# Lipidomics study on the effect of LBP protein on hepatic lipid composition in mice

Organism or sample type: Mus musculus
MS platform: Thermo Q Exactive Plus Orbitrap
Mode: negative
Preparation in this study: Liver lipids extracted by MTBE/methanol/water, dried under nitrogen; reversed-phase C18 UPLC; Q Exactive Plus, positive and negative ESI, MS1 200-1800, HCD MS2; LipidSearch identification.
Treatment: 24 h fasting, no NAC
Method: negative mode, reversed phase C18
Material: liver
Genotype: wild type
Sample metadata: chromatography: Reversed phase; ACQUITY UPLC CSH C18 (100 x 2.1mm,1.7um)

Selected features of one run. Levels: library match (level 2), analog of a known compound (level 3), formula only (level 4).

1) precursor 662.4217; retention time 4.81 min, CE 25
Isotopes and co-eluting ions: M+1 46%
{"productMz": [110.9514,116.9273,199.1338,301.2228,355.1575,381.1741,407.1888,448.9686,536.8839], "i": [3.6,14.9,5.1,11.8,15.2,100.0,15.1,4.0,3.5], "ann": ["","","C11H19O3-","","C19H20FN4O2-","","C23H24FN4O2-","",""]}
C37H53FN7O3- fits the precursor and fragments; [M-H]- of C37H54FN7O3. Structure not assigned.

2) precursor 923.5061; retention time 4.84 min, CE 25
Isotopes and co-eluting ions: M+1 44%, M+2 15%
{"productMz": [78.9578,152.9949,171.0052,226.7757,279.2332,433.2358,489.2661,569.2264,923.5063], "i": [8.9,100.0,5.0,3.3,10.1,55.2,6.0,4.5,47.8], "ann": ["","C3H6O5P-","","","C18H31O2-","C21H38O7P-","","","precursor"]}
[M-H]- of *OCC(O)COP(=O)(O)OCC(O)COP(=O)(O)OCC(O)CO* with * = 2 chains, 36:4 in total, C45H82O15P2; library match, given at the level the spectrum supports. Only the total of carbons and double bonds is known.

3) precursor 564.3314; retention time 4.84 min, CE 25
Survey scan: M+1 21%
{"productMz": [84.0239,144.8996,242.0775,279.2325,301.2339,504.3097], "i": [3.5,4.3,3.6,100.0,9.7,48.9], "ann": ["","","","C18H31O2-","","C25H47NO7P- (loss of C2H4O2)"]}
Lipid: LPC 18:2 (C26H50NO7P, [M+HCOO]-). Double-bond position and branching are not determined.

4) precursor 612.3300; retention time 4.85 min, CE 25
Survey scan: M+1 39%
{"productMz": [218.2207,283.2405,301.2179,327.2339,480.3033,552.3102], "i": [16.1,30.9,62.5,100.0,36.4,84.4], "ann": ["","","C20H29O2-","","","C29H47NO7P- (loss of C2H4O2)"]}
[M+HCOO]- of LPC 22:6, C30H50NO7P (rule-based lipid annotation). The chain is known only by its carbons and double bonds.

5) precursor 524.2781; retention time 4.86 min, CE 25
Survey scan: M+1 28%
{"productMz": [152.9954,214.0478,225.9883,227.1741,283.2427,301.2382,327.2323,327.2717,490.0273,524.2771], "i": [8.9,9.0,7.6,18.5,53.5,7.8,100.0,9.8,7.7,25.8], "ann": ["C3H6O5P-","C5H13NO6P-","","","C21H31-","C17H33O4-","C22H31O2- (loss of C5H12NO5P)","","","precursor"]}
Level 3: LPE 22:6 | C27H44NO7P | [M-H]-.

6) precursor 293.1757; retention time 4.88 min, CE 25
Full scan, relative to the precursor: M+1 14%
{"productMz": [193.1589,220.1462,221.1543,236.1050,249.1853,293.1777], "i": [8.5,17.7,74.2,100.0,5.2,48.3], "ann": ["C13H21O- (loss of C4H4O3)","C14H20O2-•","C14H21O2- (loss of C3H4O2)","C13H16O4-•","C16H25O2- (loss of CO2)","precursor"]}
The ion is C17H25O4-. (p = 1.00)

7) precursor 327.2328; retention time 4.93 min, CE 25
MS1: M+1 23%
{"productMz": [135.1165,190.9265,229.1956,281.2482,283.2432,327.2325], "i": [4.4,5.4,16.2,16.7,73.5,100.0], "ann": ["","","C17H25- (loss of C5H6O2)","","C21H31- (loss of CO2)","precursor"]}
The ion is C22H31O2-. Possibly formed in the source. (p = 0.99)

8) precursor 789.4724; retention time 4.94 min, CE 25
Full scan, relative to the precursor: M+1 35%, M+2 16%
{"productMz": [91.0260,152.9961,251.2010,283.2432,327.2324,519.6606,593.2745,789.4740], "i": [5.2,5.8,100.0,18.6,52.9,5.2,6.5,51.9], "ann": ["","C3H6O5P-","C16H27O2-","C21H31-","C22H31O2-","","","precursor"]}
Level 3: PG 16:2_22:6 | C44H71O10P | [M-H]-.

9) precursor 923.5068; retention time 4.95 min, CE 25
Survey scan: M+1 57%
{"productMz": [78.9578,152.9949,171.0056,279.2329,433.2359,489.2636,569.2281,923.5064], "i": [11.1,100.0,4.6,8.9,58.3,4.1,4.0,46.5], "ann": ["","C3H6O5P-","C3H8O6P-","C18H31O2-","C21H38O7P-","C31H37O5-","","precursor"]}
Lipid *OCC(O)COP(=O)(O)OCC(O)COP(=O)(O)OCC(O)CO* with * = 2 chains, 36:4 in total (C45H82O15P2, [M-H]-), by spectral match. Only the total of carbons and double bonds is known.

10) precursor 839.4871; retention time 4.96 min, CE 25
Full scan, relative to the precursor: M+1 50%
{"productMz": [152.9948,226.7890,229.1959,257.2271,283.2427,301.2169,327.2328,555.2701,839.4877], "i": [5.3,6.2,4.2,22.5,31.6,100.0,83.4,3.1,56.3], "ann": ["C3H6O5P-","","C17H25-","C19H29-","C21H31-","C20H29O2-","C22H31O2-","","precursor"]}
Lipid: PG 20:5_22:6 (C48H73O10P, [M-H]-).

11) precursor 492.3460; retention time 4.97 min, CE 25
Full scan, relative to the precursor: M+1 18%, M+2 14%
{"productMz": [78.9576,80.9438,140.0105,196.0373,231.0818,288.9349,295.2662,295.2992,431.2916,492.3459], "i": [3.5,0.8,3.6,14.6,1.1,0.9,0.8,3.9,2.9,100.0], "ann": ["","","","C5H11NO5P-","","","","","C23H44O5P- (loss of C2H7NO)","precursor"]}
The ion is C25H51NO6P-. Class: Glycerophospholipids. (p = 0.98)

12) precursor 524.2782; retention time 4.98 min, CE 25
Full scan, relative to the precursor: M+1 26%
{"productMz": [110.9389,152.9948,214.0471,229.1954,239.2000,283.2424,301.2212,327.2327,505.4113,524.2787], "i": [6.7,9.4,11.8,9.2,7.2,34.9,24.1,100.0,6.4,26.3], "ann": ["","C3H6O5P-","","C17H25-","","C21H31-","","C22H31O2- (loss of C5H12NO5P)","","precursor"]}
Level 3: LPE 22:6 | C27H44NO7P | [M-H]-.

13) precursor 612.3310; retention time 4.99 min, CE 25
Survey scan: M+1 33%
{"productMz": [96.8776,227.9431,227.9653,242.0791,283.2410,301.2096,301.2411,327.2329,480.3046,552.3096], "i": [12.5,23.5,19.2,14.6,27.3,14.2,14.8,100.0,25.3,73.2], "ann": ["","","","C7H17NO6P-","","","C20H31NO-•","C22H31O2-","","C29H47NO7P- (loss of C2H4O2)"]}
lysophosphatidylcholine; LPC 22:6; C30H50NO7P; [M+HCOO]-.

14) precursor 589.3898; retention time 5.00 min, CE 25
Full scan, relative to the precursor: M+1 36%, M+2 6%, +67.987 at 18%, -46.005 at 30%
{"productMz": [130.0326,146.0813,217.1186,227.7592,259.1120,277.1227,283.2650,301.2288,304.2351,543.3854], "i": [4.6,8.1,6.5,5.7,8.0,100.0,9.0,4.7,5.3,5.2], "ann": ["C5H8NOS-","C6H12NO3-","C9H17N2O4-","","","","C18H35O2-","C19H29N2O-","",""]}
The ion is C30H57N2O7S-. (p = 0.98)

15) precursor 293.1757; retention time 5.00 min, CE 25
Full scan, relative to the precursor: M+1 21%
{"productMz": [193.1596,220.1464,221.1542,226.9015,236.1050,249.1864,293.1772], "i": [7.0,19.2,68.5,4.6,100.0,5.1,45.4], "ann": ["C13H21O- (loss of C4H4O3)","C14H20O2-•","C14H21O2- (loss of C3H4O2)","","C13H16O4-•","C16H25O2- (loss of CO2)","precursor"]}
The ion is C17H25O4-. (p = 1.00)

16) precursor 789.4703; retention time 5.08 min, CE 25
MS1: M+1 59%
{"productMz": [172.1768,251.2010,283.2419,327.2332], "i": [20.6,100.0,23.0,46.5], "ann": ["","C16H27O2-","C21H31-","C22H31O2-"]}
C44H70O10P-; most likely C44H71O10P as [M-H]-. No structure assigned. Class: Glycerophospholipids. (p = 0.98)

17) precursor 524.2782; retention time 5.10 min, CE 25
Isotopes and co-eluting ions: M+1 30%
{"productMz": [152.9952,174.9552,226.7712,283.2436,301.2142,327.2327,412.1904,437.2672,456.3477,524.2825], "i": [10.4,13.2,17.3,53.6,14.2,100.0,7.2,10.4,17.4,21.5], "ann": ["C3H6O5P-","","","C21H31-","","C22H31O2- (loss of C5H12NO5P)","","","","precursor"]}
Lipid: LPE 22:6 (C27H44NO7P, [M-H]-). Double-bond position and branching are not determined.

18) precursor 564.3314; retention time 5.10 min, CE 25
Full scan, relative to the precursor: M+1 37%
{"productMz": [279.2328,303.1313,504.3105], "i": [100.0,3.1,52.7], "ann": ["C18H31O2-","","C25H47NO7P- (loss of C2H4O2)"]}
Level 3: LPC 18:2 | C26H50NO7P | [M+HCOO]-.

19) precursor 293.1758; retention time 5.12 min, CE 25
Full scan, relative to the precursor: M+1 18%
{"productMz": [193.1594,220.1465,221.1541,236.1049,249.1868,293.1772], "i": [10.1,17.8,67.6,100.0,4.5,45.0], "ann": ["C13H21O- (loss of C4H4O3)","C14H20O2-•","C14H21O2- (loss of C3H4O2)","C13H16O4-•","","precursor"]}
The ion is C17H25O4-. (p = 1.00)

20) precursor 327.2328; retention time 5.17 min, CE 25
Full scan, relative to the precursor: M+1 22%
{"productMz": [146.9376,174.9557,214.8405,229.1952,281.2484,283.2429,327.2324], "i": [12.7,5.8,5.7,15.4,17.1,86.7,100.0], "ann": ["","","","C17H25- (loss of C5H6O2)","","C21H31- (loss of CO2)","precursor"]}
The ion is C22H31O2-. Class: Fatty Acyls. Possibly formed in the source. (p = 0.99)

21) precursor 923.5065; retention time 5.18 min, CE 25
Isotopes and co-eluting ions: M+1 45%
{"productMz": [78.9579,152.9949,171.0064,279.2329,433.2361,489.2616,507.2691,569.2296,923.5062], "i": [11.9,100.0,6.0,11.6,61.1,4.3,3.8,4.4,47.1], "ann": ["","C3H6O5P-","C3H8O6P-","C18H31O2-","C21H38O7P-","C24H42O8P-","C38H35O-","","precursor"]}
Lipid *OCC(O)COP(=O)(O)OCC(O)COP(=O)(O)OCC(O)CO* with * = 2 chains, 36:4 in total (C45H82O15P2, [M-H]-), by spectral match. Sum composition; the individual chains are not resolved.

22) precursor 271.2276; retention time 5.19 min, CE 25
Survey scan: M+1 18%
{"productMz": [104.8488,225.2214,253.1799,271.2277], "i": [2.4,5.5,2.9,100.0], "ann": ["","C15H29O- (loss of CH2O2)","","precursor"]}
The ion is C16H31O3-. Class: Fatty Acyls. (p = 1.00)

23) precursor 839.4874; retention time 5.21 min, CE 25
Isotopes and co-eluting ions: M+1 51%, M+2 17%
{"productMz": [152.9954,228.1230,229.1970,257.2276,283.2424,301.2178,303.2354,327.2327,496.9573,839.4888], "i": [6.6,8.2,5.3,17.6,30.2,100.0,6.9,72.7,4.5,70.6], "ann": ["C3H6O5P-","","","C19H29-","C21H31-","C20H29O2-","","C22H31O2-","","precursor"]}
[M-H]- of PG 20:5_22:6, C48H73O10P (rule-based lipid annotation).

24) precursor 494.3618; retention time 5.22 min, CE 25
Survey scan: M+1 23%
{"productMz": [140.0110,227.0055,269.2477,297.2789,301.2070,301.2390,307.0483,360.0061,433.3081,494.3623], "i": [4.9,4.2,3.0,4.8,2.5,3.0,2.0,2.2,3.5,100.0], "ann": ["C2H7NO4P-","","C17H33O2-","C19H37O2- (loss of C6H16NO4P)","","","","","C23H46O5P- (loss of C2H7NO)","precursor"]}
Ion formula probably C25H53NO6P-. (p = 0.67)

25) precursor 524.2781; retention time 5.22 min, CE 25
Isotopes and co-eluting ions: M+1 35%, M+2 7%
{"productMz": [152.9941,177.9390,196.0379,214.0475,283.2430,301.2089,304.9133,327.2331,524.2792], "i": [6.3,5.7,10.5,9.9,39.3,8.1,9.2,100.0,28.9], "ann": ["","","C5H11NO5P-","C5H13NO6P-","C21H31-","","","C22H31O2- (loss of C5H12NO5P)","precursor"]}
[M-H]- of LPE 22:6, C27H44NO7P (rule-based lipid annotation). The chain is known only by its carbons and double bonds.

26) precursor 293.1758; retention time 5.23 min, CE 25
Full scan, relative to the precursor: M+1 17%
{"productMz": [193.1590,220.1462,221.1542,236.0769,236.1050,249.1853,293.1766], "i": [8.7,16.5,79.5,3.0,100.0,5.3,43.0], "ann": ["C13H21O- (loss of C4H4O3)","C14H20O2-•","C14H21O2- (loss of C3H4O2)","","C13H16O4-•","C16H25O2- (loss of CO2)","precursor"]}
The ion is C17H25O4-. (p = 1.00)

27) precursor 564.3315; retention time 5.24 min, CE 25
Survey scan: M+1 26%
{"productMz": [265.9806,279.2328,301.2142,339.3246,489.8138,500.2478,504.3101,555.6682], "i": [3.3,100.0,7.3,8.3,3.9,4.8,50.7,3.3], "ann": ["","C18H31O2-","","","","","C25H47NO7P- (loss of C2H4O2)",""]}
Level 3: LPC 18:2 | C26H50NO7P | [M+HCOO]-. The chain is known only by its carbons and double bonds.

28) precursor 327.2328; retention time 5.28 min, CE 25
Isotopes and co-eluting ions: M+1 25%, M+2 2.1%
{"productMz": [110.9386,146.9380,174.9554,190.9247,229.1960,281.2480,283.2434,301.2118,312.2186,327.2325], "i": [4.7,10.7,9.2,4.8,13.2,10.1,65.5,11.6,4.3,100.0], "ann": ["","","","","C17H25- (loss of C5H6O2)","","C21H31- (loss of CO2)","","","precursor"]}
The ion is C22H31O2-. Possibly formed in the source. (p = 0.91)

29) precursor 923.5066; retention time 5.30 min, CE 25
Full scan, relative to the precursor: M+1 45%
{"productMz": [78.9578,152.9949,171.0057,279.2335,433.2359,489.2603,507.2727,569.2280,923.5058], "i": [11.5,100.0,4.4,11.2,62.9,5.4,3.2,5.8,46.7], "ann": ["","C3H6O5P-","C3H8O6P-","C18H31O2-","C21H38O7P-","","C24H44O9P-","","precursor"]}
*OCC(O)COP(=O)(O)OCC(O)COP(=O)(O)OCC(O)CO* with * = 2 chains, 36:4 in total, C45H82O15P2, [M-H]- (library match).

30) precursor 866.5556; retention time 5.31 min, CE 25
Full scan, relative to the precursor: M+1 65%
{"productMz": [168.0422,255.2336,281.2273,299.2016,325.2171,343.2280,480.3083,557.0489,630.2373,806.5334], "i": [6.9,43.6,8.8,5.2,6.4,48.9,9.8,5.3,5.1,100.0], "ann": ["C4H11NO4P-","C16H31O2-","C21H29-","C20H27O2-","C22H29O2-","C22H31O3-","C23H47NO7P-","","","C45H77NO9P- (loss of C2H4O2)"]}
Lipid PC 38:6;O (C46H80NO9P, [M+HCOO]-); chains and positions are not fixed. (p = 0.94)

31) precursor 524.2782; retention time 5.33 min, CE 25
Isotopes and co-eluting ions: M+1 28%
{"productMz": [137.0825,152.9941,196.0376,214.0480,283.2430,301.2406,327.2325,385.0182,524.2772], "i": [5.7,5.6,7.9,7.5,38.4,10.6,100.0,5.5,18.8], "ann": ["C5H13O4-","","C5H11NO5P-","C5H13NO6P-","C21H31-","C20H31NO-•","C22H31O2- (loss of C5H12NO5P)","","precursor"]}
[M-H]- of LPE 22:6, C27H44NO7P (rule-based lipid annotation). The chain is known only by its carbons and double bonds.

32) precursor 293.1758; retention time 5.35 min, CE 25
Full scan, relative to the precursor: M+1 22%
{"productMz": [193.1592,220.1468,221.1541,236.0774,236.1049,249.1856,293.1767], "i": [8.3,18.8,73.2,3.1,100.0,4.5,49.4], "ann": ["C13H21O- (loss of C4H4O3)","C14H20O2-•","C14H21O2- (loss of C3H4O2)","","C13H16O4-•","C16H25O2- (loss of CO2)","precursor"]}
The ion is C17H25O4-. (p = 1.00)

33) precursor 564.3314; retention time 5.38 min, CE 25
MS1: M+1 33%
{"productMz": [110.9337,144.8878,168.0404,229.2654,233.9453,279.2330,339.3245,435.3787,504.3093], "i": [5.5,5.2,5.8,8.0,5.9,100.0,9.7,5.7,48.9], "ann": ["","","","","","C18H31O2-","","","C25H47NO7P- (loss of C2H4O2)"]}
Fragments are those of a lysophosphatidylcholine. Mass fits LPC 18:2, C26H50NO7P, as [M+HCOO]-.

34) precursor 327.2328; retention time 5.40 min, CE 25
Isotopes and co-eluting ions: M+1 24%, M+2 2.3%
{"productMz": [110.9337,146.9373,229.1961,235.1717,281.2474,283.2431,309.2828,327.2322], "i": [6.2,6.1,16.0,4.9,16.5,70.9,5.8,100.0], "ann": ["","","C17H25- (loss of C5H6O2)","","","C21H31- (loss of CO2)","","precursor"]}
The ion is C22H31O2-. Class: Fatty Acyls. Possibly formed in the source. (p = 0.99)

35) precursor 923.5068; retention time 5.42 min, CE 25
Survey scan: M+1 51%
{"productMz": [78.9579,152.9949,171.0052,279.2331,433.2357,489.2579,569.2298,923.5069], "i": [12.0,100.0,4.7,10.0,61.6,5.0,4.6,45.7], "ann": ["","C3H6O5P-","","C18H31O2-","C21H38O7P-","C38H33-","","precursor"]}
Lipid *OCC(O)COP(=O)(O)OCC(O)COP(=O)(O)OCC(O)CO* with * = 2 chains, 36:4 in total (C45H82O15P2, [M-H]-), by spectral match.

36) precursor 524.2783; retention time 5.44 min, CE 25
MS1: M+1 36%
{"productMz": [152.9953,174.9558,196.0367,229.1956,283.2429,301.2232,327.2327,524.2780], "i": [9.6,6.5,7.2,8.2,49.6,16.7,100.0,24.8], "ann": ["C3H6O5P-","","","C17H25-","C21H31-","","C22H31O2- (loss of C5H12NO5P)","precursor"]}
[M-H]- of LPE 22:6, C27H44NO7P (rule-based lipid annotation).

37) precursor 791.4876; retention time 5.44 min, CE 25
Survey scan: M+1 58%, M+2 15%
{"productMz": [152.9951,231.0599,257.2268,259.2419,277.2169,279.2326,301.2166,303.2320,483.7075,791.4844], "i": [7.3,3.9,10.3,4.0,67.1,100.0,76.9,57.9,4.0,67.1], "ann": ["C3H6O5P-","","C19H29-","","C18H29O2-","C18H31O2-","C20H29O2-","C20H31O2-","","precursor"]}
Fragments are those of a phosphatidylglycerol (or its isomer BMP). Mass fits PG 38:7, C44H73O10P, as [M-H]-.

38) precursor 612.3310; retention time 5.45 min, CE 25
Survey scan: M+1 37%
{"productMz": [113.9166,202.0723,227.1377,283.2428,301.2301,327.2334,480.3058,552.3067], "i": [9.7,9.4,29.2,36.0,25.2,100.0,19.8,56.4], "ann": ["","C8H12NO5-","","C21H31-","","C22H31O2-","",""]}
LPC 22:6, C30H50NO7P, [M+HCOO]-; lysophosphatidylcholine by its class-specific fragments.
